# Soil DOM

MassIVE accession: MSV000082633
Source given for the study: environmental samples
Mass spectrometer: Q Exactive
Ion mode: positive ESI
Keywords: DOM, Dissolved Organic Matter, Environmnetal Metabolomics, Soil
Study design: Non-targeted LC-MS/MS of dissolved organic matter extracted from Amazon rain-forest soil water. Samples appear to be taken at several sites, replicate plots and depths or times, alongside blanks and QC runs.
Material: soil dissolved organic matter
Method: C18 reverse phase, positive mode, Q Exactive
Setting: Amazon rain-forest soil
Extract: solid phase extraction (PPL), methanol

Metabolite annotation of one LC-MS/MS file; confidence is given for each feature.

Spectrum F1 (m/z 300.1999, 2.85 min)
89.0593 ... 999 = C4H9O2+, 133.0852 ... 602 = C6H13O3+ (loss of C6H17NO4), 283.1735 ... 500 = C12H27O7+ (loss of NH3), 177.1113 ... 185, 195.1218 ... 39, 239.1478 ... 33, 107.0698 ... 25, 87.0437 ... 17, 151.0956 ... 14
Identity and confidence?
[M+NH4]+ of C12H26O7: Hexaethylene glycol, OCCOCCOCCOCCOCCOCCO. Likely class: Organooxygen compounds. (p = 0.95).
Candidates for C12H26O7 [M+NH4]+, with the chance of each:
- Hexaethylene glycol, OCCOCCOCCOCCOCCOCCO: 0.95
- not listed: 0.05

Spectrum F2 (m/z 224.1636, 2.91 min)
165.0903 ... 999 = C10H13O2+ (loss of C3H9N), 224.1635 ... 794 = C13H22NO2+ precursor, 105.0694 ... 551 = C8H9+ (loss of C5H13NO2), 91.0538 ... 169 = C7H7+ (loss of C6H15NO2), 159.9687 ... 57, 141.9579 ... 54, 113.9634 ... 40, 155.9740 ... 22, 131.9735 ... 16, 200.9714 ... 14, 206.1519 ... 12
What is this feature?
Composition C13H22NO2+; not identified further. (p = 1.00)

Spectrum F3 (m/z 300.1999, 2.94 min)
89.0594 ... 999 = C4H9O2+, 133.0853 ... 567 = C6H13O3+ (loss of C6H17NO4), 283.1737 ... 488 = C12H27O7+ (loss of NH3), 177.1118 ... 152, 206.1169 ... 83, 211.1222 ... 56, 282.1707 ... 32, 130.1582 ... 31, 247.1314 ... 26, 117.0539 ... 25, 87.0435 ... 23, 265.1069 ... 23, 239.1483 ... 22, 272.1611 ... 15, 102.0914 ... 15, 97.9931 ... 15, 138.0553 ... 12
Identity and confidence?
[M+NH4]+ of C12H26O7: Hexaethylene glycol, OCCOCCOCCOCCOCCOCCO. (p = 0.93).
Candidates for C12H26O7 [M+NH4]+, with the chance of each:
- Hexaethylene glycol, OCCOCCOCCOCCOCCOCCO: 0.93
- not listed: 0.07

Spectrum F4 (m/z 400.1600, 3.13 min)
365.1216 ... 999 = C18H21O8+ (loss of H2O + NH3), 383.1307 ... 629 = C18H23O9+ (loss of NH3), 319.1158 ... 499 = C17H19O6+ (loss of CH7NO3), 337.1264 ... 476 = C17H21O7+ (loss of CH5NO2), 347.1107 ... 400 = C18H19O7+ (loss of 2 H2O + NH3), 301.1050 ... 353 = C17H17O5+ (loss of CH9NO4), 347.1484 ... 300, 365.1587 ... 295, 329.1369 ... 238, 319.1531 ... 229, 305.1006 ... 227 = C16H17O6+ (loss of C2H9NO3), 291.1216 ... 205 = C16H19O5+ (loss of C2H7NO4), 383.0934 ... 174, 365.0838 ... 164, 301.1406 ... 123, 259.0950 ... 120 = C15H15O4+ (loss of C3H11NO5), 231.1003 ... 113 = C14H15O3+ (loss of C4H11NO6), 273.1122 ... 107, 205.0851 ... 106 = C12H13O3+ (loss of C6H13NO6), 169.1008 ... 102 = C13H13+, 257.1161 ... 102 = C16H17O3+ (loss of C2H9NO6), 287.0902 ... 98 = C16H15O5+ (loss of C2H11NO4)
Annotation?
Ion C18H26NO9+, likely [M+NH4]+ of C18H22O9; structure open. (p = 0.95)

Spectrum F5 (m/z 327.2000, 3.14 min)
89.0594 ... 999 = C4H9O2+, 133.0853 ... 561 = C6H13O3+ (loss of C8H18O5), 327.2029 ... 138 = C14H31O8+ precursor, 177.1113 ... 98 = C8H17O4+ (loss of C6H14O4), 283.1731 ... 25, 87.0437 ... 21, 109.0640 ... 13, 107.0700 ... 12, 192.1022 ... 12, 164.8083 ... 12, 308.3819 ... 12, 246.1137 ... 12, 91.9120 ... 12, 189.0910 ... 12, 113.0585 ... 11, 93.0749 ... 11
Identity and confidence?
[M+H]+ of C14H30O8: heptaethylene glycol, OCCOCCOCCOCCOCCOCCOCCO. (p = 0.98).
Candidates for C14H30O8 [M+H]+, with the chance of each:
- heptaethylene glycol, OCCOCCOCCOCCOCCOCCOCCO: 0.98
- not listed: 0.02

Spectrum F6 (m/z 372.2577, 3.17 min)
89.0593 ... 999 = C4H9O2+, 133.0853 ... 904 = C6H13O3+, 327.1996 ... 893 = C14H31O8+ (loss of C2H7N), 177.1113 ... 288 = C8H17O4+ (loss of C8H21NO4), 337.1271 ... 265, 291.1207 ... 145, 319.1158 ... 139, 355.1387 ... 122, 273.1113 ... 110, 337.0918 ... 85, 301.1053 ... 61, 372.2548 ... 60 = C16H38NO8+ precursor, 319.1510 ... 59, 355.0987 ... 51, 337.1638 ... 47, 283.1726 ... 46, 231.1012 ... 45, 167.0697 ... 42 = C9H11O3+, 217.1229 ... 42, 109.0641 ... 41 = C7H9O+, 203.1051 ... 41 = C13H15O2+ (loss of C3H23NO6), 249.1107 ... 39
Which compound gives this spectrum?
Ion C16H38NO8+, likely [M+NH4]+ of C16H34O8; structure open. (p = 0.93).
Candidates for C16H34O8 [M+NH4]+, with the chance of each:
- CCOCCOCCOCCOCCOCCOCCOCCO: 0.20
- not listed: 0.80

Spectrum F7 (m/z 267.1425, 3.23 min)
117.0541 ... 999 = C5H9O3+ (loss of C6H14O4), 89.0594 ... 202 = C4H9O2+ (loss of C7H14O5), 133.0854 ... 138 = C6H13O3+ (loss of C5H10O4), 235.1075 ... 47, 249.1593 ... 25, 249.1246 ... 20, 87.0438 ... 20, 161.0805 ... 19, 211.1228 ... 18, 103.0384 ... 15, 121.0855 ... 13, 80.0636 ... 13, 107.0691 ... 12, 249.0677 ... 11, 125.0959 ... 11, 131.0699 ... 11, 163.0000 ... 10
Identity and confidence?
Ion C11H23O7+, likely [M+H]+ of C11H22O7; structure open. Likely class: Carboxylic acids and derivatives. (p = 0.99).
Candidates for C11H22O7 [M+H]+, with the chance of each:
- COC(=O)COCCOCCOCCOCCO: 0.37
- not listed: 0.63

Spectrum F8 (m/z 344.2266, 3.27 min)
89.0594 ... 999 = C4H9O2+, 133.0853 ... 753 = C6H13O3+, 327.1998 ... 401 = C14H31O8+ (loss of NH3), 177.1114 ... 189 = C8H17O4+ (loss of C6H17NO4), 283.1736 ... 35, 239.1478 ... 35, 87.0438 ... 31, 221.1373 ... 28, 107.0699 ... 19, 195.1215 ... 11, 131.0699 ... 10
Identity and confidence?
[M+NH4]+ of C14H30O8: heptaethylene glycol, OCCOCCOCCOCCOCCOCCOCCO. (p = 0.96).
Candidates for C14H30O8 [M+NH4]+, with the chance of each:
- heptaethylene glycol, OCCOCCOCCOCCOCCOCCOCCO: 0.96
- not listed: 0.04

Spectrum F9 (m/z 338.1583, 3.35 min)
274.1424 ... 999 = C16H20NO3+ (loss of CH2O2 + H2O), 338.1588 ... 918 = C17H24NO6+ precursor, 302.1370 ... 638 = C17H20NO4+ (loss of 2 H2O), 320.1483 ... 361 = C17H22NO5+ (loss of H2O), 154.0491 ... 285 = C7H8NO3+ (loss of C10H16O3), 226.1222 ... 233 = C15H16NO+ (loss of C2H8O5), 243.1237 ... 112 = C15H17NO2+•, 253.1085 ... 89, 214.0854 ... 79, 228.1013 ... 71 = C14H14NO2+ (loss of C3H10O4), 284.1268 ... 67 = C17H18NO3+ (loss of 3 H2O), 292.1534 ... 61 = C16H22NO4+ (loss of CH2O2), 168.0646 ... 52 = C8H10NO3+ (loss of C9H14O3), 248.0902 ... 50 = C13H14NO4+ (loss of C4H10O2), 320.1836 ... 38, 192.0651 ... 29, 232.0956 ... 27, 203.1055 ... 25, 320.1140 ... 21, 271.1184 ... 21, 121.1005 ... 19, 180.0642 ... 18
What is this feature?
Ion C17H24NO6+, likely [M+H]+ of C17H23NO6; structure open. (p = 0.98)

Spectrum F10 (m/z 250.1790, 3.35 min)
250.1790 ... 999 = C15H24NO2+ precursor, 91.0538 ... 508 = C7H7+ (loss of C8H17NO2), 158.1170 ... 245 = C8H16NO2+ (loss of C7H8), 232.1691 ... 14, 232.0967 ... 14, 233.1539 ... 7, 204.1016 ... 7
Annotation?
Ion C15H24NO2+, likely [M]+ of C15H24NO2; structure open. (p = 0.91).
Candidates, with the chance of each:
- C[N+](C)(CCCCCC(=O)O)Cc1ccccc1 as [M]+ (in silico): 0.21
- 8-(benzylamino)octanoic acid, O=C(O)CCCCCCCNCc1ccccc1 as [M+H]+: 0.03
- not listed: 0.76

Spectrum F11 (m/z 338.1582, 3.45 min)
274.1423 ... 999 = C16H20NO3+ (loss of CH2O2 + H2O), 338.1591 ... 874 = C17H24NO6+ precursor, 302.1369 ... 641 = C17H20NO4+ (loss of 2 H2O), 320.1483 ... 450 = C17H22NO5+ (loss of H2O), 154.0492 ... 282 = C7H8NO3+ (loss of C10H16O3), 226.1217 ... 225 = C15H16NO+ (loss of C2H8O5), 243.1240 ... 114 = C15H17NO2+•, 284.1263 ... 88 = C17H18NO3+ (loss of 3 H2O), 253.1084 ... 83, 228.1015 ... 80 = C14H14NO2+ (loss of C3H10O4), 214.0856 ... 78, 232.0960 ... 72 = C13H14NO3+ (loss of C4H10O3), 168.0648 ... 71 = C8H10NO3+ (loss of C9H14O3), 292.1533 ... 65 = C16H22NO4+ (loss of CH2O2), 192.0648 ... 46 = C10H10NO3+ (loss of C7H14O3), 271.1191 ... 44, 256.0959 ... 43 = C15H14NO3+ (loss of C2H10O3), 248.0916 ... 37, 203.1056 ... 34, 320.1846 ... 29, 208.0600 ... 28, 320.1143 ... 18
What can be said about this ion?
Ion C17H24NO6+, likely [M+H]+ of C17H23NO6; structure open. (p = 0.98)

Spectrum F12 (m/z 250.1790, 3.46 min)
250.1790 ... 999 = C15H24NO2+ precursor, 91.0538 ... 525 = C7H7+ (loss of C8H17NO2), 158.1169 ... 240 = C8H16NO2+ (loss of C7H8)
What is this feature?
Ion C15H24NO2+, likely [M]+ of C15H24NO2; structure open. (p = 0.91).
Candidates, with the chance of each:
- C[N+](C)(CCCCCC(=O)O)Cc1ccccc1 as [M]+ (in silico): 0.21
- 8-(benzylamino)octanoic acid, O=C(O)CCCCCCCNCc1ccccc1 as [M+H]+: 0.03
- not listed: 0.76

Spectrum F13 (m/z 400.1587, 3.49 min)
365.1208 ... 999 = C18H21O8+ (loss of H2O + NH3), 383.1322 ... 636 = C18H23O9+ (loss of NH3), 365.1594 ... 528, 347.1113 ... 518 = C18H19O7+ (loss of 2 H2O + NH3), 347.1466 ... 452, 319.1163 ... 376 = C17H19O6+ (loss of CH7NO3), 337.1258 ... 366 = C17H21O7+ (loss of CH5NO2), 273.1110 ... 287 = C16H17O4+ (loss of C2H9NO5), 301.1423 ... 261, 305.0997 ... 254 = C16H17O6+ (loss of C2H9NO3), 301.1049 ... 236 = C17H17O5+ (loss of CH9NO4), 257.1168 ... 236 = C16H17O3+ (loss of C2H9NO6), 277.1049 ... 213 = C15H17O5+ (loss of C3H9NO4), 259.0959 ... 208 = C15H15O4+ (loss of C3H11NO5), 329.1001 ... 204 = C18H17O6+ (loss of H9NO3), 203.1052 ... 200 = C13H15O2+ (loss of C5H11NO7), 259.1314 ... 168 = C16H19O3+ (loss of C2H7NO6), 319.1497 ... 153, 383.1689 ... 130, 365.0839 ... 126, 241.1203 ... 122 = C16H17O2+ (loss of C2H9NO7), 191.0693 ... 121 = C11H11O3+
Which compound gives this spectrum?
Ion C18H26NO9+, likely [M+NH4]+ of C18H22O9; structure open. (p = 0.97)

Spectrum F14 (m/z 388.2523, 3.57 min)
89.0594 ... 999 = C4H9O2+, 133.0853 ... 696 = C6H13O3+, 371.2261 ... 281 = C16H35O9+ (loss of NH3), 177.1114 ... 204 = C8H17O4+, 87.0438 ... 37, 283.1733 ... 32, 327.2002 ... 31, 221.1374 ... 27, 131.0697 ... 17, 239.1481 ... 16, 107.0699 ... 15
Identity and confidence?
[M+NH4]+ of C16H34O9: Octaethylene glycol, OCCOCCOCCOCCOCCOCCOCCOCCO. (p = 0.91).
Candidates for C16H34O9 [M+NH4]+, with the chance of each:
- Octaethylene glycol, OCCOCCOCCOCCOCCOCCOCCOCCO: 0.91
- not listed: 0.09

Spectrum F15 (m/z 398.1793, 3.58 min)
345.1327 ... 999 = C19H21O6+ (loss of 2 H2O + NH3), 363.1452 ... 999, 381.1123 ... 973, 363.1027 ... 774, 317.1367 ... 582 = C18H21O5+ (loss of CH7NO3), 381.1609 ... 502, 327.1195 ... 484, 335.1470 ... 406 = C18H23O6+ (loss of CH5NO2), 345.0948 ... 405, 335.1109 ... 397 = C17H19O7+ (loss of C2H9NO), 229.1215 ... 355 = C15H17O2+ (loss of C4H11NO6), 299.1263 ... 322 = C18H19O4+ (loss of CH9NO4), 317.1007 ... 274 = C17H17O6+ (loss of C2H11NO2), 213.0899 ... 273 = C14H13O2+ (loss of C5H15NO6), 285.1104 ... 263 = C17H17O4+ (loss of C2H11NO4), 380.2046 ... 245, 303.1186 ... 200, 345.1683 ... 182, 201.0901 ... 154 = C13H13O2+ (loss of C6H15NO6), 257.1156 ... 152 = C16H17O3+ (loss of C3H11NO5), 275.1248 ... 148, 363.1813 ... 145
Annotation?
Ion C19H28NO8+, likely [M+NH4]+ of C19H24O8; structure open. (p = 0.97)

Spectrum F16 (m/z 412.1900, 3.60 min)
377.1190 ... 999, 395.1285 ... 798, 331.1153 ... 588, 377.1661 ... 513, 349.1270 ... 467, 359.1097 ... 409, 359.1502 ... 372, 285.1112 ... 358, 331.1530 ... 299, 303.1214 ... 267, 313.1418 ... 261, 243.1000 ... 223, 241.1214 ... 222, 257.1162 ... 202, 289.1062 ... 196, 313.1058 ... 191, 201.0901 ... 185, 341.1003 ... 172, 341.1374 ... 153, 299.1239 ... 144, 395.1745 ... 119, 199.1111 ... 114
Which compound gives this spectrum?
No confident match or formula.

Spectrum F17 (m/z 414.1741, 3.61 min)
379.1372 ... 999 = C19H23O8+ (loss of H2O + NH3), 397.1521 ... 683, 361.1269 ... 680 = C19H21O7+ (loss of 2 H2O + NH3), 333.1312 ... 459 = C18H21O6+ (loss of CH7NO3), 315.1213 ... 329 = C18H19O5+ (loss of CH9NO4), 287.1262 ... 317 = C17H19O4+ (loss of C2H9NO5), 343.1165 ... 276 = C19H19O6+ (loss of H9NO3), 379.0988 ... 273, 351.1424 ... 255 = C18H23O7+ (loss of CH5NO2), 319.1149 ... 219, 351.1039 ... 208, 397.1103 ... 208, 227.1059 ... 207 = C15H15O2+ (loss of C4H13NO7), 273.1113 ... 202 = C16H17O4+ (loss of C3H11NO5), 291.1202 ... 194, 245.1163 ... 190 = C15H17O3+ (loss of C4H11NO6), 297.1099 ... 189 = C18H17O4+ (loss of CH11NO5), 305.0999 ... 180 = C16H17O6+ (loss of C3H11NO3), 343.1545 ... 174, 269.1162 ... 166 = C17H17O3+ (loss of C2H11NO6), 229.1207 ... 163 = C15H17O2+ (loss of C4H11NO7), 301.1046 ... 161 = C17H17O5+ (loss of C2H11NO4)
What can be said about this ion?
Ion C19H28NO9+, likely [M+NH4]+ of C19H24O9; structure open. (p = 0.96)

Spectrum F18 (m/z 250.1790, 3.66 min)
250.1790 ... 999 = C15H24NO2+ precursor, 91.0538 ... 515 = C7H7+ (loss of C8H17NO2), 158.1170 ... 245 = C8H16NO2+ (loss of C7H8), 232.1684 ... 38 = C15H22NO+ (loss of H2O), 232.1329 ... 17
Best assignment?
Composition C15H24NO2+; not identified further. (p = 0.99)

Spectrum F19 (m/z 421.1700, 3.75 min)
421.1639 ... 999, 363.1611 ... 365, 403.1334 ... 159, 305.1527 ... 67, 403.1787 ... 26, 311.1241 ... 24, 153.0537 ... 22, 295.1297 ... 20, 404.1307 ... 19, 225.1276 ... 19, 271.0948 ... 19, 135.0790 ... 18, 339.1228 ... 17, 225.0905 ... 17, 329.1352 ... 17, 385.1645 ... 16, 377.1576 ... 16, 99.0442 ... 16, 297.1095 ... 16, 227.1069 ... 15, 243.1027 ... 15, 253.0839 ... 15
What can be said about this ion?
No confident match or formula.

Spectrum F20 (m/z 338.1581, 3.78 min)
338.1589 ... 999 = C17H24NO6+ precursor, 274.1424 ... 793 = C16H20NO3+ (loss of CH2O2 + H2O), 320.1480 ... 646 = C17H22NO5+ (loss of H2O), 302.1371 ... 565 = C17H20NO4+ (loss of 2 H2O), 154.0492 ... 333 = C7H8NO3+ (loss of C10H16O3), 226.1218 ... 183 = C15H16NO+ (loss of C2H8O5), 292.1530 ... 176 = C16H22NO4+ (loss of CH2O2), 232.0955 ... 124 = C13H14NO3+ (loss of C4H10O3), 253.1088 ... 105 = C16H15NO2+•, 248.0909 ... 105 = C13H14NO4+ (loss of C4H10O2), 243.1241 ... 96 = C15H17NO2+•, 228.1013 ... 81 = C14H14NO2+ (loss of C3H10O4), 271.1183 ... 81 = C16H17NO3+•, 168.0651 ... 73 = C8H10NO3+ (loss of C9H14O3), 284.1270 ... 66 = C17H18NO3+ (loss of 3 H2O), 222.1122 ... 65 = C12H16NO3+ (loss of C5H8O3), 214.0860 ... 65, 192.0641 ... 62 = C10H10NO3+ (loss of C7H14O3), 256.0959 ... 39 = C15H14NO3+ (loss of C2H10O3), 203.1057 ... 38 = C13H15O2+ (loss of C4H9NO4), 320.1824 ... 35, 274.1120 ... 28
Annotation?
Ion C17H24NO6+, likely [M+H]+ of C17H23NO6; structure open. (p = 0.98)
